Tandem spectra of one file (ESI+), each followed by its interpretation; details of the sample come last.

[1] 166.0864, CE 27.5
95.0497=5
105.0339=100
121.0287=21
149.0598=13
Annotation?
Ion formula C9H12NO2+; adduct and structure open. Class: Benzene and substituted derivatives.
Annotated peaks: 95.0497 C6H7O+ loss of C3H5NO; 105.0339 C7H5O+ loss of C2H7NO; 121.0287 C7H5O2+ loss of C2H7N; 149.0598 C9H9O2+ loss of NH3

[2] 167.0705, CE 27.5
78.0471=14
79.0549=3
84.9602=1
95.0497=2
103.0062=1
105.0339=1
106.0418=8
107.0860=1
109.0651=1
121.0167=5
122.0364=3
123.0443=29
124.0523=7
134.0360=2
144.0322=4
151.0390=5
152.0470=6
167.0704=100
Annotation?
Ion formula C9H11O3+; adduct and structure open.
Annotated peaks: 78.0471 C6H6+•; 79.0549 C6H7+ loss of C3H4O3; 95.0497 C6H7O+ loss of C3H4O2; 105.0339 C7H5O+ loss of C2H6O2; 106.0418 C7H6O+•; 109.0651 C7H9O+ loss of C2H2O2; 123.0443 C7H7O2+ loss of C2H4O; 124.0523 C7H8O2+•; 151.0390 C8H7O3+ loss of CH4; 152.0470 C8H8O3+•; 167.0704 precursor
Structure candidates for C9H12O4 [M+H-H2O]+, most likely first: COc1cc(CO)cc(OC)c1O: 0.29; none of these: 0.71

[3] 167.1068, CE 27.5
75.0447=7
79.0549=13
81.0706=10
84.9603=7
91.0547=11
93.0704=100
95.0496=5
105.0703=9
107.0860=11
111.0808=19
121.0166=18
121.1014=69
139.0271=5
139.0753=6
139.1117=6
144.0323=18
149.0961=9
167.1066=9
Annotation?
C10H15O2+; most likely C10H14O2 as [M+H]+. No structure assigned.
Annotated peaks: 75.0447 C3H7O2+ loss of C7H8; 79.0549 C6H7+ loss of C4H8O2; 81.0706 C6H9+ loss of C4H6O2; 91.0547 C7H7+ loss of C3H8O2; 93.0704 C7H9+ loss of C3H6O2; 95.0496 C6H7O+ loss of C4H8O; 105.0703 C8H9+ loss of C2H6O2; 107.0860 C8H11+ loss of C2H4O2; 111.0808 C7H11O+ loss of C3H4O; 121.1014 C9H13+ loss of CH2O2; 139.0753 C8H11O2+ loss of C2H4; 139.1117 C9H15O+ loss of CO; 149.0961 C10H13O+ loss of H2O; 167.1066 precursor
Structure candidates for C10H14O2 [M+H]+, most likely first: Nepetalactone, CC1=COC(=O)C2C(C)CCC12: 0.07; 3-propan-2-ylidene-5-prop-1-en-2-yloxolan-2-one, C=C(C)C1CC(=C(C)C)C(=O)O1: 0.07; Mintlactone, CC1=C2CCC(C)CC2OC1=O: 0.04; 2,4-dimethyl-3-(2-methylprop-1-enyl)-2H-furan-5-one, CC(C)=CC1=C(C)C(=O)OC1C: 0.04; none of these: 0.78

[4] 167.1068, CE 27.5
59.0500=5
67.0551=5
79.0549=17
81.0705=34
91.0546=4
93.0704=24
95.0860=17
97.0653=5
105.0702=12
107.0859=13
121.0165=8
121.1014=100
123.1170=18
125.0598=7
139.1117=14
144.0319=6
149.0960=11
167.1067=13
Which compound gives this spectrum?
C10H15O2+; most likely C10H14O2 as [M+H]+. No structure assigned.
Annotated peaks: 59.0500 C3H7O+ loss of C7H8O; 67.0551 C5H7+ loss of C5H8O2; 79.0549 C6H7+ loss of C4H8O2; 81.0705 C6H9+ loss of C4H6O2; 91.0546 C7H7+ loss of C3H8O2; 93.0704 C7H9+ loss of C3H6O2; 95.0860 C7H11+ loss of C3H4O2; 97.0653 C6H9O+ loss of C4H6O; 105.0702 C8H9+ loss of C2H6O2; 107.0859 C8H11+ loss of C2H4O2; 121.1014 C9H13+ loss of CH2O2; 123.1170 C9H15+ loss of CO2; 125.0598 C7H9O2+ loss of C3H6; 139.1117 C9H15O+ loss of CO; 149.0960 C10H13O+ loss of H2O; 167.1067 precursor
Structure candidates for C10H14O2 [M+H]+, most likely first: Nepetalactone, CC1=COC(=O)C2C(C)CCC12: 0.07; 3-propan-2-ylidene-5-prop-1-en-2-yloxolan-2-one, C=C(C)C1CC(=C(C)C)C(=O)O1: 0.07; Mintlactone, CC1=C2CCC(C)CC2OC1=O: 0.04; 2,4-dimethyl-3-(2-methylprop-1-enyl)-2H-furan-5-one, CC(C)=CC1=C(C)C(=O)OC1C: 0.04; none of these: 0.78

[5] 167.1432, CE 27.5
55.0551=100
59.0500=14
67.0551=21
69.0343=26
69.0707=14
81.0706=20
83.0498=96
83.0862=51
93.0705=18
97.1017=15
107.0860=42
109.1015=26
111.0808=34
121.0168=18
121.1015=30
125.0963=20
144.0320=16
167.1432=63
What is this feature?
C11H19O+; most likely C11H18O as [M+H]+. No structure assigned.
Annotated peaks: 55.0551 C4H7+ loss of C7H12O; 59.0500 C3H7O+ loss of C8H12; 67.0551 C5H7+ loss of C6H12O; 69.0343 C4H5O+ loss of C7H14; 69.0707 C5H9+ loss of C6H10O; 81.0706 C6H9+ loss of C5H10O; 83.0498 C5H7O+ loss of C6H12; 83.0862 C6H11+ loss of C5H8O; 93.0705 C7H9+ loss of C4H10O; 97.1017 C7H13+ loss of C4H6O; 107.0860 C8H11+ loss of C3H8O; 109.1015 C8H13+ loss of C3H6O; 111.0808 C7H11O+ loss of C4H8; 121.1015 C9H13+ loss of C2H6O; 125.0963 C8H13O+ loss of C3H6; 167.1432 precursor

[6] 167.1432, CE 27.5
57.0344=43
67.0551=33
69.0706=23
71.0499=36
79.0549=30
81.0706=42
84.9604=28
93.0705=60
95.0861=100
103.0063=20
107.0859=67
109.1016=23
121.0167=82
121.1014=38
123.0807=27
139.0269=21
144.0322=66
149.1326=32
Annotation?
C11H19O+; most likely C11H18O as [M+H]+. No structure assigned.
Annotated peaks: 57.0344 C3H5O+ loss of C8H14; 67.0551 C5H7+ loss of C6H12O; 69.0706 C5H9+ loss of C6H10O; 71.0499 C4H7O+ loss of C7H12; 79.0549 C6H7+ loss of C5H12O; 81.0706 C6H9+ loss of C5H10O; 93.0705 C7H9+ loss of C4H10O; 95.0861 C7H11+ loss of C4H8O; 107.0859 C8H11+ loss of C3H8O; 109.1016 C8H13+ loss of C3H6O; 121.1014 C9H13+ loss of C2H6O; 123.0807 C8H11O+ loss of C3H8; 149.1326 C11H17+ loss of H2O
Structure candidates for C11H18O [M+H]+, most likely first: 2-(4-methylcyclohex-3-en-1-yl)but-3-en-2-ol, C=CC(C)(O)C1CC=C(C)CC1: 0.25; Nopol, CC1(C)C2CC=C(CCO)C1C2: 0.05; none of these: 0.70

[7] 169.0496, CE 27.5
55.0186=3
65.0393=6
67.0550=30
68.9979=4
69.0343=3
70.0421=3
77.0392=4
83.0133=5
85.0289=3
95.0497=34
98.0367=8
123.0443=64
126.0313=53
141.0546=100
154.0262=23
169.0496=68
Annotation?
C8H9O4+; most likely C8H8O4 as [M+H]+. No structure assigned.
Annotated peaks: 65.0393 C5H5+ loss of C3H4O4; 67.0550 C5H7+ loss of C3H2O4; 83.0133 C4H3O2+ loss of C4H6O2; 95.0497 C6H7O+ loss of C2H2O3; 123.0443 C7H7O2+ loss of CH2O2; 126.0313 C6H6O3+•; 141.0546 C7H9O3+ loss of CO; 154.0262 C7H6O4+•; 169.0496 precursor
Structure candidates for C8H8O4 [M+H]+, most likely first: 3,5-dihydroxy-4,6-dimethylcyclohexa-3,5-diene-1,2-dione, CC1=C(O)C(=O)C(=O)C(C)=C1O: 0.05; 2-hydroxy-5-methoxy-3-methylcyclohexa-2,5-diene-1,4-dione, COC1=CC(=O)C(O)=C(C)C1=O: 0.05; 4-ethyl-3,5-dihydroxycyclohexa-3,5-diene-1,2-dione, CCC1=C(O)C(=O)C(=O)C=C1O: 0.04; 2,6-Dimethoxyquinone, COC1=CC(=O)C=C(OC)C1=O: 0.03; none of these: 0.83

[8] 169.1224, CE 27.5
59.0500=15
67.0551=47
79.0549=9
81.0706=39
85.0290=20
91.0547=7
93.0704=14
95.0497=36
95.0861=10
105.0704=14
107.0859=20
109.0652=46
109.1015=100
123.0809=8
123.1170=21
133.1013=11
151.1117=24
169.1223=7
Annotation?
Ion formula C10H17O2+; adduct and structure open.
Annotated peaks: 59.0500 C3H7O+ loss of C7H10O; 67.0551 C5H7+ loss of C5H10O2; 79.0549 C6H7+ loss of C4H10O2; 81.0706 C6H9+ loss of C4H8O2; 85.0290 C4H5O2+ loss of C6H12; 91.0547 C7H7+ loss of C3H10O2; 93.0704 C7H9+ loss of C3H8O2; 95.0497 C6H7O+ loss of C4H10O; 95.0861 C7H11+ loss of C3H6O2; 105.0704 C8H9+ loss of C2H8O2; 107.0859 C8H11+ loss of C2H6O2; 109.0652 C7H9O+ loss of C3H8O; 109.1015 C8H13+ loss of C2H4O2; 123.0809 C8H11O+ loss of C2H6O; 123.1170 C9H15+ loss of CH2O2; 133.1013 C10H13+ loss of 2 H2O; 151.1117 C10H15O+ loss of H2O; 169.1223 precursor

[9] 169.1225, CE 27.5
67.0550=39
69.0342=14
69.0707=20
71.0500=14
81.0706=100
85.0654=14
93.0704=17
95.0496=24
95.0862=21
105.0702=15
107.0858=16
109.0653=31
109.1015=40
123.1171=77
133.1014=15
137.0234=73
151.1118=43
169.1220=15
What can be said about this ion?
Ion formula C10H17O2+; adduct and structure open.
Annotated peaks: 67.0550 C5H7+ loss of C5H10O2; 69.0342 C4H5O+ loss of C6H12O; 69.0707 C5H9+ loss of C5H8O2; 71.0500 C4H7O+ loss of C6H10O; 81.0706 C6H9+ loss of C4H8O2; 85.0654 C5H9O+ loss of C5H8O; 93.0704 C7H9+ loss of C3H8O2; 95.0496 C6H7O+ loss of C4H10O; 95.0862 C7H11+ loss of C3H6O2; 105.0702 C8H9+ loss of C2H8O2; 107.0858 C8H11+ loss of C2H6O2; 109.0653 C7H9O+ loss of C3H8O; 109.1015 C8H13+ loss of C2H4O2; 123.1171 C9H15+ loss of CH2O2; 133.1014 C10H13+ loss of 2 H2O; 151.1118 C10H15O+ loss of H2O; 169.1220 precursor

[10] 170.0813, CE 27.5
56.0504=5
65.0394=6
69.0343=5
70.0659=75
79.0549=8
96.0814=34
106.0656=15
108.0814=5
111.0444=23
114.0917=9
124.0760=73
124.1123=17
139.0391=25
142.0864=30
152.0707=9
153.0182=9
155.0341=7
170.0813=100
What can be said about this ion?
Ion formula C8H12NO3+; adduct and structure open.
Annotated peaks: 56.0504 C3H6N+ loss of C5H6O3; 65.0394 C5H5+ loss of C3H7NO3; 69.0343 C4H5O+ loss of C4H7NO2; 70.0659 C4H8N+ loss of C4H4O3; 79.0549 C6H7+ loss of C2H5NO3; 96.0814 C6H10N+ loss of C2H2O3; 106.0656 C7H8N+ loss of CH2O2 + H2O; 108.0814 C7H10N+ loss of CH2O3; 111.0444 C6H7O2+ loss of C2H5NO; 114.0917 C6H12NO+ loss of C2O2; 124.0760 C7H10NO+ loss of CH2O2; 139.0391 C7H7O3+ loss of CH5N; 142.0864 C7H12NO2+ loss of CO; 152.0707 C8H10NO2+ loss of H2O; 170.0813 precursor
Structure candidates for C8H11NO3 [M+H]+, most likely first: CC1OC(=O)C2CCCN2C1=O: 0.13; none of these: 0.87

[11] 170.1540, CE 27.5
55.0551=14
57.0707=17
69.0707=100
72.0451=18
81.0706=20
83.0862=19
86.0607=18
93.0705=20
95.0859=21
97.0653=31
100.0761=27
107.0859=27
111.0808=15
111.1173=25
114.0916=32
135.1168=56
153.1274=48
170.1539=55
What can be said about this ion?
Ion formula C10H20NO+; adduct and structure open.
Annotated peaks: 55.0551 C4H7+ loss of C6H13NO; 57.0707 C4H9+ loss of C6H11NO; 69.0707 C5H9+ loss of C5H11NO; 72.0451 C3H6NO+ loss of C7H14; 81.0706 C6H9+ loss of C4H11NO; 83.0862 C6H11+ loss of C4H9NO; 86.0607 C4H8NO+ loss of C6H12; 93.0705 C7H9+ loss of C3H11NO; 95.0859 C7H11+ loss of C3H9NO; 97.0653 C6H9O+ loss of C4H11N; 100.0761 C5H10NO+ loss of C5H10; 107.0859 C8H11+ loss of C2H9NO; 111.0808 C7H11O+ loss of C3H9N; 111.1173 C8H15+ loss of C2H5NO; 114.0916 C6H12NO+ loss of C4H8; 135.1168 C10H15+ loss of H2O + NH3; 153.1274 C10H17O+ loss of NH3; 170.1539 precursor

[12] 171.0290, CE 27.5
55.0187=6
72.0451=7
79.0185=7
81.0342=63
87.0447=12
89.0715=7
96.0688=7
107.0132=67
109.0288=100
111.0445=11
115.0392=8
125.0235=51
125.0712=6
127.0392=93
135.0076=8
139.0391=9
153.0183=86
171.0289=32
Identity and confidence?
[M+H]+, C7H6O5, O=C(O)c1cc(O)c(O)c(O)c1, Gallic acid [level 2]. Compound class: Benzenoids / Benzene and substituted derivatives. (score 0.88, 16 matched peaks).
Annotated peaks: 55.0187 C3H3O+ loss of C4H4O4; 81.0342 C5H5O+ loss of C2H2O4; 109.0288 C6H5O2+ loss of CH2O3; 125.0235 C6H5O3+ loss of CH2O2; 127.0392 C6H7O3+ loss of CO2; 153.0183 C7H5O4+ loss of H2O; 171.0289 precursor

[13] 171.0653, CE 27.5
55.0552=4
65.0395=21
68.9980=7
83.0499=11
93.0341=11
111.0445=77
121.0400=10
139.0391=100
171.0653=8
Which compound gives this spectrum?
C8H11O4+; most likely C8H10O4 as [M+H]+. No structure assigned.
Annotated peaks: 65.0395 C5H5+ loss of C3H6O4; 68.9980 C3HO2+ loss of C5H10O2; 83.0499 C5H7O+ loss of C3H4O3; 93.0341 C6H5O+ loss of C2H6O3; 111.0445 C6H7O2+ loss of C2H4O2; 139.0391 C7H7O3+ loss of CH4O; 171.0653 precursor

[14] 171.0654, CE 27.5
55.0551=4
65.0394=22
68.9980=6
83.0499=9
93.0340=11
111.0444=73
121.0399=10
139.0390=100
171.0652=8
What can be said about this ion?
C8H11O4+; most likely C8H10O4 as [M+H]+. No structure assigned.
Annotated peaks: 65.0394 C5H5+ loss of C3H6O4; 68.9980 C3HO2+ loss of C5H10O2; 83.0499 C5H7O+ loss of C3H4O3; 93.0340 C6H5O+ loss of C2H6O3; 111.0444 C6H7O2+ loss of C2H4O2; 139.0390 C7H7O3+ loss of CH4O; 171.0652 precursor

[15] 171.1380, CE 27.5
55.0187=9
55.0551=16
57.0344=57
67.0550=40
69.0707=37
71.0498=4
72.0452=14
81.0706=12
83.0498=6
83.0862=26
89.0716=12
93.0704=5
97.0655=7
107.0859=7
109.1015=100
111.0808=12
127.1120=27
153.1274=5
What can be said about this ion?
C10H19O2+; most likely C10H18O2 as [M+H]+. No structure assigned.
Annotated peaks: 55.0187 C3H3O+ loss of C7H16O; 55.0551 C4H7+ loss of C6H12O2; 57.0344 C3H5O+ loss of C7H14O; 67.0550 C5H7+ loss of C5H12O2; 69.0707 C5H9+ loss of C5H10O2; 81.0706 C6H9+ loss of C4H10O2; 83.0498 C5H7O+ loss of C5H12O; 83.0862 C6H11+ loss of C4H8O2; 93.0704 C7H9+ loss of C3H10O2; 97.0655 C6H9O+ loss of C4H10O; 107.0859 C8H11+ loss of C2H8O2; 109.1015 C8H13+ loss of C2H6O2; 111.0808 C7H11O+ loss of C3H8O; 127.1120 C8H15O+ loss of C2H4O; 153.1274 C10H17O+ loss of H2O

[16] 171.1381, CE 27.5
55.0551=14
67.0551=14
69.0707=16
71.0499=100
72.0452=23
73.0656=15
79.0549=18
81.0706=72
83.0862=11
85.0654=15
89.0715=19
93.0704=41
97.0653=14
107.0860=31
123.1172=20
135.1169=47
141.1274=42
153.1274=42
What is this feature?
C10H19O2+; most likely C10H18O2 as [M+H]+. No structure assigned.
Annotated peaks: 55.0551 C4H7+ loss of C6H12O2; 67.0551 C5H7+ loss of C5H12O2; 69.0707 C5H9+ loss of C5H10O2; 71.0499 C4H7O+ loss of C6H12O; 73.0656 C4H9O+ loss of C6H10O; 79.0549 C6H7+ loss of C4H12O2; 81.0706 C6H9+ loss of C4H10O2; 83.0862 C6H11+ loss of C4H8O2; 85.0654 C5H9O+ loss of C5H10O; 93.0704 C7H9+ loss of C3H10O2; 97.0653 C6H9O+ loss of C4H10O; 107.0860 C8H11+ loss of C2H8O2; 123.1172 C9H15+ loss of CH4O2; 135.1169 C10H15+ loss of 2 H2O; 141.1274 C9H17O+ loss of CH2O; 153.1274 C10H17O+ loss of H2O

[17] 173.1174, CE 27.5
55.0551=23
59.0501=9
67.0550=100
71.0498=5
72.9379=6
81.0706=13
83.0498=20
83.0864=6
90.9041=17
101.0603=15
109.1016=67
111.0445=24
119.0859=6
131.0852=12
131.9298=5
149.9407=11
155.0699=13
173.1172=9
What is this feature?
C9H17O3+; most likely C9H16O3 as [M+H]+. No structure assigned.
Annotated peaks: 55.0551 C4H7+ loss of C5H10O3; 59.0501 C3H7O+ loss of C6H10O2; 67.0550 C5H7+ loss of C4H10O3; 71.0498 C4H7O+ loss of C5H10O2; 81.0706 C6H9+ loss of C3H8O3; 83.0498 C5H7O+ loss of C4H10O2; 83.0864 C6H11+ loss of C3H6O3; 101.0603 C5H9O2+ loss of C4H8O; 109.1016 C8H13+ loss of CH2O2 + H2O; 111.0445 C6H7O2+ loss of C3H10O; 119.0859 C9H11+ loss of 3 H2O; 173.1172 precursor
Structure candidates for C9H16O3 [M+H]+, most likely first: FA 9:1+1O, O=CCCCCCCCC(=O)O: 0.14; none of these: 0.86

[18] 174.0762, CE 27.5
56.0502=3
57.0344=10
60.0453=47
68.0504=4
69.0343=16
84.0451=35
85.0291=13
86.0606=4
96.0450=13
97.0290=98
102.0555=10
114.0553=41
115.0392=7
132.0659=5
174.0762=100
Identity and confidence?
Ion formula C7H12NO4+; adduct and structure open. Class: Organooxygen compounds.
Annotated peaks: 57.0344 C3H5O+ loss of C4H7NO3; 60.0453 C2H6NO+ loss of C5H6O3; 68.0504 C4H6N+ loss of C3H6O4; 69.0343 C4H5O+ loss of C3H7NO3; 84.0451 C4H6NO+ loss of C3H6O3; 85.0291 C4H5O2+ loss of C3H7NO2; 96.0450 C5H6NO+ loss of C2H6O3; 97.0290 C5H5O2+ loss of C2H7NO2; 102.0555 C4H8NO2+ loss of C3H4O2; 114.0553 C5H8NO2+ loss of C2H4O2; 115.0392 C5H7O3+ loss of C2H5NO; 132.0659 C5H10NO3+ loss of C2H2O; 174.0762 precursor

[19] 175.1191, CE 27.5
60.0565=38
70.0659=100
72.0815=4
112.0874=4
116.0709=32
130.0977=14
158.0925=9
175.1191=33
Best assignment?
Neutral formula C6H14N4O2 ([M+H]+); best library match Arginine, SMILES N=C(N)NCCCC(N)C(=O)O. Class: Organic acids and derivatives / Carboxylic acids and derivatives. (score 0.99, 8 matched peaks).
Annotated peaks: 70.0659 C4H8N+ loss of C2H7N3O2; 72.0815 C4H10N+ loss of C2H5N3O2; 112.0874 C5H10N3+ loss of CH5NO2; 116.0709 C5H10NO2+ (piece *CCCC(N)C(=O)O); 130.0977 C5H12N3O+ loss of CH3NO; 158.0925 C6H12N3O2+ loss of NH3; 175.1191 precursor

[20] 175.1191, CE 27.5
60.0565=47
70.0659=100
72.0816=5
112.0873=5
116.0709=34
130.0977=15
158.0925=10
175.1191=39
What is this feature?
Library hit: Arginine; C6H14N4O2; [M+H]+; N=C(N)NCCCC(N)C(=O)O. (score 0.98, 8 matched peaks).
Annotated peaks: 70.0659 C4H8N+ loss of C2H7N3O2; 72.0816 C4H10N+ loss of C2H5N3O2; 112.0873 C5H10N3+ loss of CH5NO2; 116.0709 C5H10NO2+ (piece *CCCC(N)C(=O)O); 130.0977 C5H12N3O+ loss of CH3NO; 158.0925 C6H12N3O2+ loss of NH3; 175.1191 precursor

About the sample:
Source given for the study: Ardisia japonica
Instrument: Q Exactive
Dataset: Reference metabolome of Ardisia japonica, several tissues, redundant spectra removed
